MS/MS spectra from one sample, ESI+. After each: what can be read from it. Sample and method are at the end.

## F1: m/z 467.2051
467.207 100% "precursor" / 449.196 26% "C26H24F3N4+ (H2O lost)" / 324.113 6% / 450.199 6% / 241.113 5% / 285.102 5% "C19H13N2O+" / 282.102 2% / 410.186 2% "C24H23F3N3+ (C2H3NO lost)" / 451.202 2% / 224.087 2%
What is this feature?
Best formula C26H25F3N4O as [M+H]+; not identified further. RT 2.5 min.

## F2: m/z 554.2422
554.244 100% "precursor" / 536.233 18% "C31H28F2N7+ (H2O lost)" / 518.221 7% / 502.258 6% / 538.236 5% / 484.249 4%
Best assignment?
Ion C31H30F2N7O+; neutral C31H29F2N7O, RDBE 20; structure open. RT 10.0 min.

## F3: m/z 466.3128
337.252 100% "C24H33O+" / 412.283 76% "C26H38NO3+ (3 H2O lost)" / 319.242 67% "C24H31+" / 227.144 45% "C16H19O+" / 209.133 42% "C16H17+" / 338.256 35% / 213.165 30% "C16H21+" / 199.149 27% "C15H19+" / 413.287 26% / 227.181 25% "C17H23+"
Which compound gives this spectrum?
Tentative: glycocholic acid (C26H43NO6, [M+H]+), CC(CCC(=O)NCC(=O)O)C1CCC2C3C(O)CC4CC(O)CCC4(C)C3CC(O)C12C, or a close isomer. Class: Steroids and steroid derivatives. RT 9.8 min.

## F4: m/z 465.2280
465.230 100% "precursor" / 183.111 11% / 405.209 11% "C18H30N4NaO5+ (C2H4O2 lost)" / 283.126 6% / 305.110 4% / 265.115 3% / 406.215 3% / 223.106 2% / 221.126 1% / 184.115 1%
What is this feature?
Ion C20H34N4NaO7+, likely [M+Na]+ of C20H34N4O7; structure open. RT 5.1 min.
Possible structures for C20H34N4O7 [M+Na]+ (probability): 0.22 CC(=O)N(O)CCCCCNC(=O)CCC(=O)N(O)CCCCCN1C(=O)CCC1=O (in silico); 0.78 none of these

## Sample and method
Species: Streptomyces
Mass spectrometer: Bruker maXis ESI Quadrupole TOF
Study design: Extracts of many Streptomyces strains, mostly insect-associated, were profiled by untargeted LC-MS metabolomics to compare chemical diversity. Each run is a different strain grown on agar, so the design is a strain survey without defined replicate groups.
Medium: YPM agar
Extract: methanol, solid phase extraction
Material: agar culture extract
